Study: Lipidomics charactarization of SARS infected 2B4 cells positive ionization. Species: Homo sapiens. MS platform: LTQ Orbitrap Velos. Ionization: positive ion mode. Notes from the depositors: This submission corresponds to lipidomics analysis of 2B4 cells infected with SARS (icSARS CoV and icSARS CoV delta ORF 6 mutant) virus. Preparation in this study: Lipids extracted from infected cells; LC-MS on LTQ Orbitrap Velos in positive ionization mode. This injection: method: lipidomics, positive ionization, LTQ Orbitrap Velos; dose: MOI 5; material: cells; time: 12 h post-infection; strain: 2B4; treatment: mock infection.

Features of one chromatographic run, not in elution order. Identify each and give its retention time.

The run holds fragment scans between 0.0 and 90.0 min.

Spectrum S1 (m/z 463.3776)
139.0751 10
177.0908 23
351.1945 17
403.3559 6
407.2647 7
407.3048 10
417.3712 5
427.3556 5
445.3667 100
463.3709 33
Ion C29H51O4+, likely [M+H]+ of C29H50O4; structure open. Retention time: 31.2 min.
Structure candidates for C29H50O4 [M+H]+, most likely first: CC1=C(C)C(=O)C2(CCC(C)(O)CCCC(C)CCCC(C)CCCC(C)C)OC2(C)C1=O 12%; Alpha-Tocospiro A, CC(=O)C1(O)C(C)=C(C)C(=O)C12CCC(C)(CCCC(C)CCCC(C)CCCC(C)C)O2 11%; CC1=C(CCC(C)(O)CCCC(C)CCCC(C)CCCC(C)C)C(=O)C2(C)OC2(C)C1=O 11%; CC(=O)C12OC(C)(CCCC(C)CCCC(C)CCCC(C)C)CCC1(O)C(=O)C(C)=C2C 5%; CC1=C2CCC(C)(CCCC(C)CCCC(C)CCCC(C)C)OC23OC3(C)C(C)(O)C1=O 3%; other 58%
Assigned peaks: m/z 139.0751 C8H11O2+; m/z 177.0908 C11H13O2+; m/z 403.3559 C27H47O2+ (C2H4O2 lost); m/z 417.3712 C28H49O2+ (CH2O2 lost); m/z 427.3556 C29H47O2+ (2 H2O lost); m/z 445.3667 C29H49O3+ (H2O lost)

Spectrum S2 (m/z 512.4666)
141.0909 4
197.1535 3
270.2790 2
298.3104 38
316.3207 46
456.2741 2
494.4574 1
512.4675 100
Ion formula probably C31H62NO4+. Retention time: 28.9 min.
Assigned peaks: m/z 141.0909 C8H13O2+; m/z 197.1535 C12H21O2+; m/z 270.2790 C17H36NO+; m/z 298.3104 C19H40NO+; m/z 316.3207 C19H42NO2+ (C12H20O2 lost); m/z 512.4675 C31H62NO4+ (precursor)

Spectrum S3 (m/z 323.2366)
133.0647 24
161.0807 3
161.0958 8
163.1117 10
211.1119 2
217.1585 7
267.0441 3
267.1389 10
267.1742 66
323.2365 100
Composition C23H31O+; not identified further. Likely class: Benzene and substituted derivatives. Retention time: 23.1 min.
Assigned peaks: m/z 133.0647 C9H9O+ (C14H22 lost); m/z 161.0958 C11H13O+ (C12H18 lost); m/z 163.1117 C11H15O+ (C12H16 lost); m/z 217.1585 C15H21O+ (C8H10 lost); m/z 267.1742 C19H23O+ (C4H8 lost); m/z 323.2365 C23H31O+ (precursor)

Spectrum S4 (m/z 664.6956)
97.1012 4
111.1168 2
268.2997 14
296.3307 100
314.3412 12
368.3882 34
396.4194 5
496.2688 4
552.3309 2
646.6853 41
Level 3: related to Cer 44:0;O2, with -O (-15.9949 Da). 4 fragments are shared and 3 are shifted. Ion C44H90NO2+, neutral C44H89NO2. The formula is firmer than the structure. Retention time: 64.9 min.
Assigned peaks: m/z 111.1168 C8H15+; m/z 268.2997 C18H38N+; m/z 296.3307 C20H42N+; m/z 314.3412 C20H44NO+; m/z 368.3882 C24H50NO+; m/z 646.6853 C44H88NO+ (H2O lost)

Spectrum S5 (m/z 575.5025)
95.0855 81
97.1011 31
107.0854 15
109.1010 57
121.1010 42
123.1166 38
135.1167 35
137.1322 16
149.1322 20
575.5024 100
Composition C37H67O4+; not identified further. Likely class: Glycerolipids. Retention time: 25.6 min.
Assigned peaks: m/z 95.0855 C7H11+; m/z 97.1011 C7H13+; m/z 107.0854 C8H11+; m/z 109.1010 C8H13+; m/z 121.1010 C9H13+; m/z 123.1166 C9H15+; m/z 135.1167 C10H15+; m/z 137.1322 C10H17+; m/z 149.1322 C11H17+; m/z 575.5024 C37H67O4+ (precursor)

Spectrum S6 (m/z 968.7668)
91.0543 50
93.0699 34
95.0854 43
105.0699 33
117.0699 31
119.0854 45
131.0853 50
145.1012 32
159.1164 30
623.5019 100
[M+NH4]+ of TG 60:12, C63H98O6 (rule-based lipid annotation). Retention time: 64.5 min.
Assigned peaks: m/z 91.0543 C7H7+; m/z 93.0699 C7H9+; m/z 95.0854 C7H11+; m/z 105.0699 C8H9+; m/z 117.0699 C9H9+; m/z 119.0854 C9H11+; m/z 131.0853 C10H11+; m/z 145.1012 C11H13+; m/z 159.1164 C12H15+; m/z 623.5019 C41H67O4+

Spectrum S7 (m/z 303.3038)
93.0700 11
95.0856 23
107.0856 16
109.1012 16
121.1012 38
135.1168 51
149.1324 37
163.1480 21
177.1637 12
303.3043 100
Composition C22H39+; not identified further. Retention time: 29.0 min.
Structure candidates for C22H38 [M+H]+, most likely first: CCC=CCC=CCC=CCC=CCCCCCCCCC (in silico) 11%; other 89%
Assigned peaks: m/z 93.0700 C7H9+; m/z 95.0856 C7H11+; m/z 107.0856 C8H11+ (C14H28 lost); m/z 109.1012 C8H13+ (C14H26 lost); m/z 121.1012 C9H13+ (C13H26 lost); m/z 135.1168 C10H15+ (C12H24 lost); m/z 149.1324 C11H17+ (C11H22 lost); m/z 163.1480 C12H19+ (C10H20 lost); m/z 177.1637 C13H21+ (C9H18 lost); m/z 303.3043 C22H39+ (precursor)

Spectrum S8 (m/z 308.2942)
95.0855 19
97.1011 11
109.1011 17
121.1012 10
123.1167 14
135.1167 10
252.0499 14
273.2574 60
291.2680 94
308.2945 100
Composition C20H38NO+; not identified further. Retention time: 23.0 min.
Assigned peaks: m/z 95.0855 C7H11+; m/z 97.1011 C7H13+; m/z 109.1011 C8H13+ (C12H25NO lost); m/z 121.1012 C9H13+ (C11H25NO lost); m/z 123.1167 C9H15+ (C11H23NO lost); m/z 135.1167 C10H15+ (C10H23NO lost); m/z 273.2574 C20H33+ (H2O + NH3 lost); m/z 291.2680 C20H35O+ (NH3 lost); m/z 308.2945 C20H38NO+ (precursor)

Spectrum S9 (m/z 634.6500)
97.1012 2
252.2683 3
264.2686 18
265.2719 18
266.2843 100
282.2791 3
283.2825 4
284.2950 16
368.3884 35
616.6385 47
Composition C42H84NO2+; not identified further. Retention time: 60.7 min.
Assigned peaks: m/z 264.2686 C18H34N+; m/z 266.2843 C18H36N+; m/z 284.2950 C18H38NO+; m/z 368.3884 C24H50NO+; m/z 616.6385 C42H82NO+ (H2O lost)

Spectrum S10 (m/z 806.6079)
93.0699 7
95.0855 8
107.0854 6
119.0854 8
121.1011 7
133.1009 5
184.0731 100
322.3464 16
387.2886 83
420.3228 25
Composition C47H85NO7P+; not identified further. Likely class: Glycerophospholipids. Retention time: 53.8 min.
Assigned peaks: m/z 93.0699 C7H9+; m/z 95.0855 C7H11+; m/z 107.0854 C8H11+; m/z 119.0854 C9H11+; m/z 121.1011 C9H13+; m/z 133.1009 C10H13+; m/z 184.0731 C5H15NO4P+; m/z 322.3464 C22H44N+; m/z 387.2886 C25H39O3+; m/z 420.3228 C22H47NO4P+

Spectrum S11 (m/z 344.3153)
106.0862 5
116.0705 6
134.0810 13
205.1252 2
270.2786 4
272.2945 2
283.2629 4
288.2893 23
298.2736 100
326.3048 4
Ion C20H42NO3+, likely [M+H]+ of C20H41NO3; structure open. Retention time: 24.8 min.
Structure candidates for C20H41NO3 [M+H]+, most likely first: CCCCCCCCCCCCCCCCNC(C(=O)O)C(C)O 17%; other 83%
Assigned peaks: m/z 106.0862 C4H12NO2+; m/z 116.0705 C5H10NO2+; m/z 134.0810 C5H12NO3+; m/z 270.2786 C17H36NO+ (C3H6O2 lost); m/z 283.2629 C18H35O2+ (C2H7NO lost); m/z 288.2893 C17H38NO2+ (C3H4O lost); m/z 298.2736 C18H36NO2+ (C2H6O lost); m/z 326.3048 C20H40NO2+ (H2O lost)

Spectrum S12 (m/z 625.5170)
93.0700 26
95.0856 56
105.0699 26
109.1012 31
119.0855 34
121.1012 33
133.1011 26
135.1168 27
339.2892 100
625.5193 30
Composition C41H69O4+; not identified further. Likely class: Glycerolipids. Retention time: 39.7 min.
Assigned peaks: m/z 93.0700 C7H9+; m/z 95.0856 C7H11+; m/z 105.0699 C8H9+; m/z 109.1012 C8H13+; m/z 119.0855 C9H11+; m/z 121.1012 C9H13+; m/z 133.1011 C10H13+; m/z 135.1168 C10H15+; m/z 339.2892 C21H39O3+; m/z 625.5193 C41H69O4+ (precursor)

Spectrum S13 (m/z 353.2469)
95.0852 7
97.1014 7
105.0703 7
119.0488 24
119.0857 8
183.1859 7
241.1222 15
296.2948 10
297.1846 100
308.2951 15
Composition C24H33O2+; not identified further. Retention time: 36.5 min.
Assigned peaks: m/z 95.0852 C7H11+; m/z 97.1014 C7H13+; m/z 105.0703 C8H9+; m/z 119.0488 C8H7O+; m/z 119.0857 C9H11+; m/z 241.1222 C16H17O2+ (C8H16 lost); m/z 297.1846 C20H25O2+ (C4H8 lost)

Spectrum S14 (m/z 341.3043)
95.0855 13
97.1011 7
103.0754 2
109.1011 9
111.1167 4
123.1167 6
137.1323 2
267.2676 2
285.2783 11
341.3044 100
Composition C21H41O3+; not identified further. Likely class: Glycerolipids. Retention time: 25.3 min.
Assigned peaks: m/z 95.0855 C7H11+; m/z 97.1011 C7H13+; m/z 103.0754 C5H11O2+; m/z 109.1011 C8H13+; m/z 111.1167 C8H15+; m/z 123.1167 C9H15+; m/z 137.1323 C10H17+; m/z 267.2676 C18H35O+ (C3H6O2 lost); m/z 285.2783 C18H37O2+ (C3H4O lost); m/z 341.3044 C21H41O3+ (precursor)

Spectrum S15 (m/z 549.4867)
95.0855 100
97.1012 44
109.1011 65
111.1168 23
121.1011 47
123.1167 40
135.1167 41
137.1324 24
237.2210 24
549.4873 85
Composition C35H65O4+; not identified further. Likely class: Glycerolipids. Retention time: 24.3 min.
Assigned peaks: m/z 95.0855 C7H11+; m/z 97.1012 C7H13+; m/z 109.1011 C8H13+; m/z 111.1168 C8H15+; m/z 121.1011 C9H13+; m/z 123.1167 C9H15+; m/z 135.1167 C10H15+; m/z 137.1324 C10H17+; m/z 237.2210 C16H29O+; m/z 549.4873 C35H65O4+ (precursor)

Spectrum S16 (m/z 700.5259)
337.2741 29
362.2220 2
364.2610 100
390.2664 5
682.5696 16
Composition C39H75NO7P+; not identified further. Likely class: Glycerophospholipids. Retention time: 44.7 min.
Assigned peaks: m/z 337.2741 C21H37O3+; m/z 364.2610 C18H39NO4P+

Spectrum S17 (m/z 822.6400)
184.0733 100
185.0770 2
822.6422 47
Lipid: PC O-40:5 (C48H88NO7P, [M+H]+). Retention time: 54.0 min.
Assigned peaks: m/z 184.0733 C5H15NO4P+; m/z 822.6422 C48H89NO7P+ (precursor)

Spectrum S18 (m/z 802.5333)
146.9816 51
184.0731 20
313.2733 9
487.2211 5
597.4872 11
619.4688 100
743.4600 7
Ion C44H78NNaO8P+, likely [M+Na]+ of C44H78NO8P; structure open. Likely class: Glycerophospholipids. Retention time: 35.1 min.
Assigned peaks: m/z 146.9816 C2H5NaO4P+; m/z 313.2733 C19H37O3+; m/z 487.2211 C25H37NaO6P+; m/z 743.4600 C41H69NaO8P+ (C3H9N lost)

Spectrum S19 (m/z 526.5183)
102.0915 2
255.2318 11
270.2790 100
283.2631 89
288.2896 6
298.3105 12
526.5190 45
Composition C33H68NO3+; not identified further. Retention time: 52.5 min.
Assigned peaks: m/z 255.2318 C16H31O2+; m/z 270.2790 C17H36NO+; m/z 283.2631 C18H35O2+; m/z 288.2896 C17H38NO2+; m/z 298.3105 C19H40NO+; m/z 526.5190 C33H68NO3+ (precursor)

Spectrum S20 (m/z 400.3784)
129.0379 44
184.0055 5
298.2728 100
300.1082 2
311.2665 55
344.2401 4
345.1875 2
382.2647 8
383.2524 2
Composition C24H50NO3+; not identified further. Retention time: 30.1 min.
Assigned peaks: m/z 298.2728 C18H36NO2+ (C6H14O lost)

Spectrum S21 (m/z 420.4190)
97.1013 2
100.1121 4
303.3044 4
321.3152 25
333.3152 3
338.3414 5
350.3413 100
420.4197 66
Ion C28H54NO+, likely [M+H]+ of C28H53NO; structure open. Retention time: 36.0 min.
Assigned peaks: m/z 321.3152 C22H41O+ (C6H13N lost); m/z 338.3414 C22H44NO+ (C6H10 lost); m/z 350.3413 C23H44NO+ (C5H10 lost); m/z 420.4197 C28H54NO+ (precursor)

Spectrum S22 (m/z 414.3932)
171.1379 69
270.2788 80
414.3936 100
Composition C25H52NO3+; not identified further. Likely class: Fatty Acyls. Retention time: 29.7 min.
Assigned peaks: m/z 171.1379 C10H19O2+; m/z 270.2788 C17H36NO+ (C8H16O2 lost); m/z 414.3936 C25H52NO3+ (precursor)

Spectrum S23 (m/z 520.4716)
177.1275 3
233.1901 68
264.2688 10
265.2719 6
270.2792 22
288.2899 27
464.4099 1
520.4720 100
Formula only (level 4): C33H61NO3, [M+H]+. Retention time: 32.2 min.
Assigned peaks: m/z 177.1275 C12H17O+; m/z 233.1901 C16H25O+; m/z 264.2688 C18H34N+; m/z 270.2792 C17H36NO+; m/z 288.2899 C17H38NO2+; m/z 520.4720 C33H62NO3+ (precursor)

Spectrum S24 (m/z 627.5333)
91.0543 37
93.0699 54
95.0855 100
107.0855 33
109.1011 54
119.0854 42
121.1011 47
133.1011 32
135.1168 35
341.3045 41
Ion C41H71O4+, likely [M+H-H2O]+ of C41H72O5; structure open. Likely class: Glycerolipids. Retention time: 67.9 min.
Assigned peaks: m/z 91.0543 C7H7+; m/z 93.0699 C7H9+; m/z 95.0855 C7H11+; m/z 107.0855 C8H11+; m/z 109.1011 C8H13+; m/z 119.0854 C9H11+; m/z 121.1011 C9H13+; m/z 133.1011 C10H13+; m/z 135.1168 C10H15+; m/z 341.3045 C21H41O3+

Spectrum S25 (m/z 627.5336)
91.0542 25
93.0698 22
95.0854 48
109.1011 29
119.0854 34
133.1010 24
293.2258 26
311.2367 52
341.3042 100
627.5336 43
Ion C41H71O4+, likely [M+H-H2O]+ of C41H72O5; structure open. Likely class: Glycerolipids. Retention time: 52.5 min.
Assigned peaks: m/z 91.0542 C7H7+; m/z 93.0698 C7H9+; m/z 95.0854 C7H11+; m/z 109.1011 C8H13+; m/z 119.0854 C9H11+; m/z 133.1010 C10H13+; m/z 293.2258 C22H29+; m/z 311.2367 C22H31O+; m/z 341.3042 C21H41O3+; m/z 627.5336 C41H71O4+ (precursor)

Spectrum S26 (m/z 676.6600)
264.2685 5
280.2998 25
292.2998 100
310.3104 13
Composition C44H86NO3+; not identified further. Likely class: Sphingolipids. Retention time: 61.9 min.
Assigned peaks: m/z 264.2685 C18H34N+; m/z 280.2998 C19H38N+; m/z 292.2998 C20H38N+; m/z 310.3104 C20H40NO+

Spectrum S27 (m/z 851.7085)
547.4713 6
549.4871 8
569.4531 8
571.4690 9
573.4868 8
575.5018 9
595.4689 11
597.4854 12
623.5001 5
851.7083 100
Ion C53H96NaO6+, likely [M+Na]+ of C53H96O6; structure open. Likely class: Glycerolipids. Retention time: 66.5 min.
Assigned peaks: m/z 569.4531 C35H62NaO4+; m/z 571.4690 C35H64NaO4+; m/z 595.4689 C37H64NaO4+; m/z 623.5001 C39H68NaO4+; m/z 851.7083 C53H96NaO6+ (precursor)

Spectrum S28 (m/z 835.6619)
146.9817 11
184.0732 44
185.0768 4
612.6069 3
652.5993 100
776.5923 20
Ion C47H93N2NaO6P+, likely [M+Na]+ of C47H93N2O6P; structure open. Likely class: Sphingolipids. Retention time: 53.3 min.
Assigned peaks: m/z 146.9817 C2H5NaO4P+; m/z 776.5923 C44H84NNaO6P+ (C3H9N lost)

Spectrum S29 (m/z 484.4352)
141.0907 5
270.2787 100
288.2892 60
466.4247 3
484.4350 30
Ion formula probably C29H58NO4+. Retention time: 24.3 min.
Assigned peaks: m/z 141.0907 C8H13O2+; m/z 270.2787 C17H36NO+; m/z 288.2892 C17H38NO2+ (C12H20O2 lost); m/z 484.4350 C29H58NO4+ (precursor)
